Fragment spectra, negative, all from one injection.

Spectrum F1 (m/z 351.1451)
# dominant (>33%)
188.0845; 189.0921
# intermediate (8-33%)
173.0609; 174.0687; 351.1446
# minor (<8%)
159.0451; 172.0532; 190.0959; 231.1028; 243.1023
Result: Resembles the [M-H]- spectrum of 2-(hydroxymethyl)-6-[4-hydroxy-2-(3-methylbut-2-enyl)phenoxy]oxane-3,4,5-triol (CC(C)=CCc1cc(O)ccc1OC1OC(CO)C(O)C(O)C1O, m/z 339.1449); the precursor differs by +C. Formula C18H24O7, [M-H]-. The link is tentative. Energy setting: 27.5.
Peak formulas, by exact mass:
  m/z 188.0845 C12H12O2-•
  m/z 189.0921 C12H13O2- (loss of C6H10O5)
  m/z 231.1028 C14H15O3- (loss of C4H8O4)
  m/z 243.1023 C15H15O3- (loss of C3H8O4)
  m/z 351.1446 C18H23O7- (precursor)

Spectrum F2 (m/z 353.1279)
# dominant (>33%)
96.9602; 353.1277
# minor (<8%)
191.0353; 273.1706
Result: C14H25O8S-; most likely C14H26O8S as [M-H]-. No structure assigned. Estimated probability 0.99. Energy setting: 27.5.
Peak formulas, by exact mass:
  m/z 96.9602 HO4S-
  m/z 191.0353 C10H7O4- (loss of C4H18O4S)
  m/z 353.1277 C14H25O8S- (precursor)

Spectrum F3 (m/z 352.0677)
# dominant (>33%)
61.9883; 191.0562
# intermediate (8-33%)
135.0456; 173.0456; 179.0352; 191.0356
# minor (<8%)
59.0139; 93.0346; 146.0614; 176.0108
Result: Ion formula probably C15H14NO9-. Estimated probability 0.58. Energy setting: 27.5.
Peak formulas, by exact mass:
  m/z 59.0139 C2H3O2-
  m/z 93.0346 C6H5O-
  m/z 135.0456 C8H7O2-
  m/z 146.0614 C9H8NO-
  m/z 173.0456 C7H9O5- (loss of C8H5NO4)
  m/z 179.0352 C9H7O4- (loss of C6H7NO5)
  m/z 191.0356 C10H7O4- (loss of C5H7NO5)

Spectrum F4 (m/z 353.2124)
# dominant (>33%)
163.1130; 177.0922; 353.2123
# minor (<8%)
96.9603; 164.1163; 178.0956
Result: C23H29O3-; most likely C23H30O3 as [M-H]-. No structure assigned. Likely class: Benzene and substituted derivatives. Estimated probability 1.00. Energy setting: 27.5.
Chance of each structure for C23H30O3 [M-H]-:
  Cc1cc(Cc2cc(C)cc(C(C)(C)C=O)c2O)c(O)c(C(C)(C)C)c1 (in silico) (10%)
  Cc1cc(C(C)(C)C)cc(Cc2cc(C(C)(C)C)cc(C=O)c2O)c1O (9%)
  Cc1cc(Cc2cc(C=O)cc(C(C)(C)C)c2O)c(O)c(C(C)(C)C)c1 (in silico) (4%)
  bis(3-tert-butyl-2-hydroxy-5-methylphenyl)methanone, Cc1cc(C(=O)c2cc(C)cc(C(C)(C)C)c2O)c(O)c(C(C)(C)C)c1 (3%)
  something else (74%)
Peak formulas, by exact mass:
  m/z 163.1130 C11H15O- (loss of C12H14O2)
  m/z 177.0922 C11H13O2- (loss of C12H16O)
  m/z 353.2123 C23H29O3- (precursor)

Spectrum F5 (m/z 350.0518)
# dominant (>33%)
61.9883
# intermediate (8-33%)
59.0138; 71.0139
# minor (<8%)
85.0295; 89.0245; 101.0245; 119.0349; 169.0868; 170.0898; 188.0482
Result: Level 4: C15H12NO9-. Energy setting: 27.5.
Peak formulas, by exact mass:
  m/z 59.0138 C2H3O2-
  m/z 71.0139 C3H3O2-
  m/z 89.0245 C3H5O3-
  m/z 101.0245 C4H5O3-

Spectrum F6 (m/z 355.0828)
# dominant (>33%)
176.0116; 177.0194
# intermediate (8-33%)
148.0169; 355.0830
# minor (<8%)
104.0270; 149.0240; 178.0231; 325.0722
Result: C19H15O7-; most likely C19H16O7 as [M-H]-. No structure assigned. Likely class: Coumarinolignans. Estimated probability 0.99. Energy setting: 27.5.
Chance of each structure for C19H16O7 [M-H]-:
  COc1cc(C2Oc3cc4ccc(=O)oc4cc3OC2CO)ccc1O (7%)
  Isodaphneticin, COc1cc(C2Oc3ccc4ccc(=O)oc4c3OC2CO)ccc1O (4%)
  something else (89%)
Peak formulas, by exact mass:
  m/z 177.0194 C9H5O4- (loss of C10H10O3)
  m/z 355.0830 C19H15O7- (precursor)

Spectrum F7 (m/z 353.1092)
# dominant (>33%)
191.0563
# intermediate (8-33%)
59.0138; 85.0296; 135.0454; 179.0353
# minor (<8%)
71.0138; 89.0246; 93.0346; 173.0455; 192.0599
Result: Ion formula C13H21O11-; adduct and structure open. Estimated probability 0.99. Energy setting: 27.5.
Peak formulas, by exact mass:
  m/z 59.0138 C2H3O2-
  m/z 71.0138 C3H3O2-
  m/z 85.0296 C4H5O2-
  m/z 89.0246 C3H5O3-
  m/z 93.0346 C6H5O-
  m/z 135.0454 C8H7O2-
  m/z 173.0455 C7H9O5- (loss of C6H12O6)
  m/z 179.0353 C9H7O4- (loss of C4H14O7)
  m/z 191.0563 C7H11O6- (loss of C6H10O5)

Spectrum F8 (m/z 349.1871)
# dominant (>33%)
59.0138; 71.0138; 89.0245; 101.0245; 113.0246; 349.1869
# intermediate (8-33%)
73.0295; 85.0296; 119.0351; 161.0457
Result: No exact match. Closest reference: 2-(6-hydroxy-2,6-dimethylocta-2,7-dienoxy)-6-(hydroxymethyl)oxane-3,4,5-triol, C=CC(C)(O)CCC=C(C)COC1OC(CO)C(O)C(O)C1O ([M-H]- 331.1762), shifted by +18.0106 (+H2O). Ion formula C16H29O8-. Suggests water added: a hydrated form, or a less dehydrated ion of the same compound. Energy setting: 27.5.
Peak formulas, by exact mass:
  m/z 59.0138 C2H3O2-
  m/z 71.0138 C3H3O2-
  m/z 73.0295 C3H5O2-
  m/z 85.0296 C4H5O2-
  m/z 89.0245 C3H5O3-
  m/z 101.0245 C4H5O3-
  m/z 113.0246 C5H5O3-
  m/z 119.0351 C4H7O4-
  m/z 161.0457 C6H9O5- (loss of C10H20O3)
  m/z 349.1869 C16H29O8- (precursor)

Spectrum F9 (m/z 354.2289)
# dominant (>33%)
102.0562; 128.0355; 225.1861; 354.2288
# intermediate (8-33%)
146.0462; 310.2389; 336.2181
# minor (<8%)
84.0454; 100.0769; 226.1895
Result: Ion formula C19H32NO5-; adduct and structure open. Likely class: Carboxylic acids and derivatives. Estimated probability 1.00. Energy setting: 27.5.
Peak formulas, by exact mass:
  m/z 102.0562 C4H8NO2-
  m/z 128.0355 C5H6NO3-
  m/z 146.0462 C5H8NO4-
  m/z 225.1861 C14H25O2- (loss of C5H7NO3)
  m/z 310.2389 C18H32NO3- (loss of CO2)
  m/z 336.2181 C19H30NO4- (loss of H2O)
  m/z 354.2288 C19H32NO5- (precursor)

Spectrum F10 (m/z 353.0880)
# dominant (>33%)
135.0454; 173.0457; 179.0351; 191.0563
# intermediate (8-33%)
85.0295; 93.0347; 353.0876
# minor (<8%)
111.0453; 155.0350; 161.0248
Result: Level 2: Cryptochlorogenic acid | C16H18O9 | [M-H]- | O=C(C=Cc1ccc(O)c(O)c1)OC1C(O)CC(O)(C(=O)O)CC1O. Class: Organic oxygen compounds / Organooxygen compounds. Energy setting: 27.5.
Peak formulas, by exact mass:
  m/z 85.0295 C4H5O2-
  m/z 93.0347 C6H5O-
  m/z 111.0453 C6H7O2-
  m/z 135.0454 C8H7O2- from *C=Cc1ccc(O)c(O)c1
  m/z 155.0350 C7H7O4- (loss of C9H10O5)
  m/z 161.0248 C9H5O3- from *C(=O)C=Cc1ccc(O)c(O)c1
  m/z 173.0457 C7H9O5- from *C1C(O)CC(O)(C(=O)O)CC1O
  m/z 179.0351 C9H7O4- caffeate
  m/z 191.0563 C7H11O6- quinate
  m/z 353.0876 C16H17O9- (precursor)

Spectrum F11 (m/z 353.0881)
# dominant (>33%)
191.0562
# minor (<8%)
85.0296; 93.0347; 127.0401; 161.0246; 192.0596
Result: Level 2: Chlorogenic Acid | C16H18O9 | [M-H]- | O=C(C=Cc1ccc(O)c(O)c1)OC1CC(O)(C(=O)O)CC(O)C1O The isomer 1-Caffeoylquinic acid (O=C(C=Cc1ccc(O)c(O)c1)OC1(C(=O)O)CC(O)C(O)C(O)C1) fits about as well. Class: Organic oxygen compounds > Organooxygen compounds. Energy setting: 27.5.
Peak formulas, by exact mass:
  m/z 85.0296 C4H5O2-
  m/z 93.0347 C6H5O-
  m/z 127.0401 C6H7O3-
  m/z 161.0246 C9H5O3- (loss of C7H12O6)
  m/z 191.0562 C7H11O6- (loss of C9H6O3)

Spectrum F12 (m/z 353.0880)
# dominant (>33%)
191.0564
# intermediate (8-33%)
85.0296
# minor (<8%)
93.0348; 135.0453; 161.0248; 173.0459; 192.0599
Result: Level 2: Chlorogenic Acid | C16H18O9 | [M-H]- | O=C(C=Cc1ccc(O)c(O)c1)OC1CC(O)(C(=O)O)CC(O)C1O The isomer 1-Caffeoylquinic acid (O=C(C=Cc1ccc(O)c(O)c1)OC1(C(=O)O)CC(O)C(O)C(O)C1) fits about as well. Belongs to Organooxygen compounds. Energy setting: 27.5.
Peak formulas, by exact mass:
  m/z 85.0296 C4H5O2-
  m/z 93.0348 C6H5O-
  m/z 135.0453 C8H7O2-
  m/z 161.0248 C9H5O3- (loss of C7H12O6)
  m/z 191.0564 C7H11O6- (loss of C9H6O3)

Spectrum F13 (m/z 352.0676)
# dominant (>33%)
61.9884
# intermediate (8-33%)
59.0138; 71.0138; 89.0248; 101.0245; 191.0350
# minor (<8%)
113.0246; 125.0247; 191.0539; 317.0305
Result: Precursor ion composition C15H14NO9-; no structure assigned. Energy setting: 27.5.
Peak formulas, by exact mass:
  m/z 59.0138 C2H3O2-
  m/z 71.0138 C3H3O2-
  m/z 89.0248 C3H5O3-
  m/z 101.0245 C4H5O3-
  m/z 113.0246 C5H5O3-
  m/z 125.0247 C6H5O3-
  m/z 191.0350 C10H7O4- (loss of C5H7NO5)
  m/z 317.0305 C15H9O8- (loss of H2O + NH3)

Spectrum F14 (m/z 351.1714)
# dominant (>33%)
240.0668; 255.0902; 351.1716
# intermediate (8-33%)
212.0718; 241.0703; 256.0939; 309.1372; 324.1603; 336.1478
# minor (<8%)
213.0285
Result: C21H23N2O3-; most likely C21H24N2O3 as [M-H]-. No structure assigned. Estimated probability 0.99. Energy setting: 27.5.
Peak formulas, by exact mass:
  m/z 212.0718 C13H10NO2- (loss of C8H13NO)
  m/z 240.0668 C14H10NO3- (loss of C7H13N)
  m/z 255.0902 C15H13NO3-•
  m/z 309.1372 C19H19NO3-•
  m/z 324.1603 C20H22NO3- (loss of HCN)
  m/z 336.1478 C20H20N2O3-•
  m/z 351.1716 C21H23N2O3- (precursor)

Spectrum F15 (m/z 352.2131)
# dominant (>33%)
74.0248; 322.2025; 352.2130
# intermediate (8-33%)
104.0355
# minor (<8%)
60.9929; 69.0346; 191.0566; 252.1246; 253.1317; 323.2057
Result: C19H30NO5-; most likely C19H31NO5 as [M-H]-. No structure assigned. Estimated probability 0.90. Energy setting: 27.5.
Peak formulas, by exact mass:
  m/z 74.0248 C2H4NO2-
  m/z 104.0355 C3H6NO3-
  m/z 322.2025 C18H28NO4- (loss of CH2O)
  m/z 352.2130 C19H30NO5- (precursor)

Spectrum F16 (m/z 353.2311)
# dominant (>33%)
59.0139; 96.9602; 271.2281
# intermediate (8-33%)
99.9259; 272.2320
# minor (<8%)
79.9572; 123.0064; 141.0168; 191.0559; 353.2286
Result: No confident match or formula. Energy setting: 27.5.

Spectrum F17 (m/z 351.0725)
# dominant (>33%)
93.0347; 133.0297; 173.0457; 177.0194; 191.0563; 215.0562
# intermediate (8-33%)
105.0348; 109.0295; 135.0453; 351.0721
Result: Ion formula C16H15O9-; adduct and structure open. Estimated probability 1.00. Energy setting: 27.5.
Peak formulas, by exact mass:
  m/z 93.0347 C6H5O-
  m/z 105.0348 C7H5O-
  m/z 109.0295 C6H5O2-
  m/z 133.0297 C8H5O2-
  m/z 135.0453 C8H7O2-
  m/z 173.0457 C7H9O5- (loss of C9H6O4)
  m/z 177.0194 C9H5O4- (loss of C7H10O5)
  m/z 215.0562 C9H11O6- (loss of C7H4O3)
  m/z 351.0721 C16H15O9- (precursor)

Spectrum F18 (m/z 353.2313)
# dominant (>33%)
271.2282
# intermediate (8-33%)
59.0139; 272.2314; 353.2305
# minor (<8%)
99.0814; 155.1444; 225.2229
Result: No annotation. Energy setting: 27.5.

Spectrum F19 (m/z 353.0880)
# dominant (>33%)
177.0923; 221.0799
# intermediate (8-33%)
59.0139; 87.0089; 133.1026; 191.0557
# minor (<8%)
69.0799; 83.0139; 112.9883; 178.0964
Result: C16H17O9-; most likely C16H18O9 as [M-H]-. No structure assigned. Likely class: Cinnamic acids and derivatives. Estimated probability 0.96. Energy setting: 27.5.
Chance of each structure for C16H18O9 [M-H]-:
  Chlorogenic Acid, O=C(C=Cc1ccc(O)c(O)c1)OC1CC(O)(C(=O)O)CC(O)C1O (26%)
  O=C(C=Cc1ccc(O)c(O)c1)OC1CC(O)CC(O)(C(=O)O)C1O (9%)
  3-O-caffeoyl-2-(2-propyl)-2-hydroxybutanedioic acid, CC(C)C(O)(C(=O)O)C(OC(=O)C=Cc1ccc(O)c(O)c1)C(=O)O (8%)
  Cryptochlorogenic acid, O=C(C=Cc1ccc(O)c(O)c1)OC1C(O)CC(O)(C(=O)O)CC1O (6%)
  O=C(C=Cc1ccc(O)c(O)c1)OC1CC(O)C(C(=O)O)C(O)C1O (5%)
  something else (46%)
Peak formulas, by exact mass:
  m/z 59.0139 C2H3O2-
  m/z 83.0139 C4H3O2-
  m/z 87.0089 C3H3O3-
  m/z 112.9883 C4HO4-
  m/z 133.1026 C10H13-
  m/z 177.0923 C11H13O2- (loss of C5H4O7)
  m/z 191.0557 C7H11O6- (loss of C9H6O3)

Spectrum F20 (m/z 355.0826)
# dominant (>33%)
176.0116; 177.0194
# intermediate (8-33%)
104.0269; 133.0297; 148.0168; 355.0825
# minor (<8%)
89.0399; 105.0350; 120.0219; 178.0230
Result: C19H15O7-; most likely C19H16O7 as [M-H]-. No structure assigned. Likely class: Coumarinolignans. Estimated probability 0.99. Energy setting: 27.5.
Chance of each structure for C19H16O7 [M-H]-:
  COc1cc(C2Oc3cc4ccc(=O)oc4cc3OC2CO)ccc1O (7%)
  Isodaphneticin, COc1cc(C2Oc3ccc4ccc(=O)oc4c3OC2CO)ccc1O (4%)
  something else (89%)
Peak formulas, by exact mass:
  m/z 104.0269 C7H4O-•
  m/z 105.0350 C7H5O-
  m/z 133.0297 C8H5O2-
  m/z 177.0194 C9H5O4- (loss of C10H10O3)
  m/z 355.0825 C19H15O7- (precursor)

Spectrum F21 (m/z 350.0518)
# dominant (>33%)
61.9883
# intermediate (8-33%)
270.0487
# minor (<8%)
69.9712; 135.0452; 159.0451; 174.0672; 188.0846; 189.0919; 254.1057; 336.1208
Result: Not annotated. Energy setting: 27.5.

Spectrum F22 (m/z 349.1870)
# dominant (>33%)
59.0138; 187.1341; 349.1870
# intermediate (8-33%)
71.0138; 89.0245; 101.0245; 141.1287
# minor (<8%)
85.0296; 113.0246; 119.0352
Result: Ion formula C16H29O8-; adduct and structure open. Likely class: Fatty Acyls. Estimated probability 1.00. Energy setting: 27.5.
Peak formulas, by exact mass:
  m/z 59.0138 C2H3O2-
  m/z 71.0138 C3H3O2-
  m/z 85.0296 C4H5O2-
  m/z 89.0245 C3H5O3-
  m/z 101.0245 C4H5O3-
  m/z 113.0246 C5H5O3-
  m/z 119.0352 C4H7O4-
  m/z 141.1287 C9H17O-
  m/z 187.1341 C10H19O3- (loss of C6H10O5)
  m/z 349.1870 C16H29O8- (precursor)

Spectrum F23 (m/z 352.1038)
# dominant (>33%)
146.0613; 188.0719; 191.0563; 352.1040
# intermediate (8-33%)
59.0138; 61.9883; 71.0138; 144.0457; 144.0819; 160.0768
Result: Ion formula C16H18NO8-; adduct and structure open. Estimated probability 0.99. Energy setting: 27.5.
Peak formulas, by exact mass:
  m/z 59.0138 C2H3O2-
  m/z 71.0138 C3H3O2-
  m/z 144.0457 C9H6NO-
  m/z 144.0819 C10H10N-
  m/z 146.0613 C9H8NO-
  m/z 160.0768 C10H10NO- (loss of C6H8O7)
  m/z 188.0719 C11H10NO2- (loss of C5H8O6)
  m/z 191.0563 C7H11O6- (loss of C9H7NO2)
  m/z 352.1040 C16H18NO8- (precursor)

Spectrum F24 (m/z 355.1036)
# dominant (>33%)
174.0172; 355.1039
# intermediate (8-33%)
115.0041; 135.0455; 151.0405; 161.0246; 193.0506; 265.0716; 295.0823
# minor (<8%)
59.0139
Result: Ion formula C16H19O9-; adduct and structure open. Estimated probability 0.96. Energy setting: 27.5.
Peak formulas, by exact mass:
  m/z 59.0139 C2H3O2-
  m/z 115.0041 C4H3O4-
  m/z 135.0455 C8H7O2-
  m/z 151.0405 C8H7O3-
  m/z 161.0246 C9H5O3- (loss of C7H14O6)
  m/z 174.0172 C6H6O6-•
  m/z 193.0506 C10H9O4- (loss of C6H10O5)
  m/z 265.0716 C13H13O6- (loss of C3H6O3)
  m/z 295.0823 C14H15O7- (loss of C2H4O2)
  m/z 355.1039 C16H19O9- (precursor)

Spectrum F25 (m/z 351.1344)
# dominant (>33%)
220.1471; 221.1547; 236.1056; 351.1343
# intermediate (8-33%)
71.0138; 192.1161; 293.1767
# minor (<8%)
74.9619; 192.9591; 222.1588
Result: No confident match or formula. Energy setting: 27.5.

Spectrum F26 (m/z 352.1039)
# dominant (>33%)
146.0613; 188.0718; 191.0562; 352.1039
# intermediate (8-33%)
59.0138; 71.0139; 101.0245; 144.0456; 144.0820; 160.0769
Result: C16H18NO8-; most likely C16H19NO8 as [M-H]-. No structure assigned. Estimated probability 0.99. Energy setting: 27.5.
Peak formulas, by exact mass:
  m/z 59.0138 C2H3O2-
  m/z 71.0139 C3H3O2-
  m/z 101.0245 C4H5O3-
  m/z 144.0456 C9H6NO-
  m/z 144.0820 C10H10N-
  m/z 146.0613 C9H8NO-
  m/z 160.0769 C10H10NO- (loss of C6H8O7)
  m/z 188.0718 C11H10NO2- (loss of C5H8O6)
  m/z 191.0562 C7H11O6- (loss of C9H7NO2)
  m/z 352.1039 C16H18NO8- (precursor)

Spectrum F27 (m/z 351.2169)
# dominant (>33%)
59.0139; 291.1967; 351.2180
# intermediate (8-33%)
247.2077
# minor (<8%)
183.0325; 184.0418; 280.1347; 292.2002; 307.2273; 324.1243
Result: Ion formula C20H31O5-; adduct and structure open. Estimated probability 1.00. Energy setting: 27.5.
Peak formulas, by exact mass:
  m/z 59.0139 C2H3O2-
  m/z 247.2077 C17H27O- (loss of C3H4O4)
  m/z 291.1967 C18H27O3- (loss of C2H4O2)
  m/z 307.2273 C19H31O3- (loss of CO2)
  m/z 351.2180 C20H31O5- (precursor)

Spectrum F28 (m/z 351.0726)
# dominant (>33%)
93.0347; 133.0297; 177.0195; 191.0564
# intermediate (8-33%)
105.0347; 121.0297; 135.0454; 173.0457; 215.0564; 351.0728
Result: Ion formula C16H15O9-; adduct and structure open. Estimated probability 1.00. Energy setting: 27.5.
Peak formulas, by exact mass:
  m/z 93.0347 C6H5O-
  m/z 105.0347 C7H5O-
  m/z 121.0297 C7H5O2-
  m/z 133.0297 C8H5O2-
  m/z 135.0454 C8H7O2-
  m/z 173.0457 C7H9O5- (loss of C9H6O4)
  m/z 177.0195 C9H5O4- (loss of C7H10O5)
  m/z 215.0564 C9H11O6- (loss of C7H4O3)
  m/z 351.0728 C16H15O9- (precursor)

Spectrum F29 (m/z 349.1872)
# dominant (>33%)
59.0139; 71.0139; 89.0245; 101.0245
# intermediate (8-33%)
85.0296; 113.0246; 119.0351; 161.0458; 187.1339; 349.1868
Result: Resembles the [M-H]- spectrum of 2-(6-hydroxy-2,6-dimethylocta-2,7-dienoxy)-6-(hydroxymethyl)oxane-3,4,5-triol (C=CC(C)(O)CCC=C(C)COC1OC(CO)C(O)C(O)C1O, m/z 331.1762); the precursor differs by +H2O. That gives C16H29O8-. Probably water added: a hydrated form, or a less dehydrated ion of the same compound; the site is not known. Energy setting: 27.5.
Peak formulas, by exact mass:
  m/z 59.0139 C2H3O2-
  m/z 71.0139 C3H3O2-
  m/z 85.0296 C4H5O2-
  m/z 89.0245 C3H5O3-
  m/z 101.0245 C4H5O3-
  m/z 113.0246 C5H5O3-
  m/z 119.0351 C4H7O4-
  m/z 161.0458 C6H9O5- (loss of C10H20O3)
  m/z 187.1339 C10H19O3- (loss of C6H10O5)
  m/z 349.1868 C16H29O8- (precursor)

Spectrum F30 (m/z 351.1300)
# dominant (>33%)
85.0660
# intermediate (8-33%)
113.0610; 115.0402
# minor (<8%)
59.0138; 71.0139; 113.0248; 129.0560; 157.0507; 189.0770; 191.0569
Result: Ion formula C14H23O10-; adduct and structure open. Estimated probability 1.00. Energy setting: 27.5.
Peak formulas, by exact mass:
  m/z 59.0138 C2H3O2-
  m/z 85.0660 C5H9O-
  m/z 113.0610 C6H9O2-
  m/z 115.0402 C5H7O3-
  m/z 129.0560 C6H9O3-
  m/z 189.0770 C8H13O5- (loss of C6H10O5)

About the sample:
Species named by the depositors: Clematis chinensis
MS platform: Q Exactive
Dataset: Reference metabolome of Clematis chinensis, several tissues, redundant spectra removed
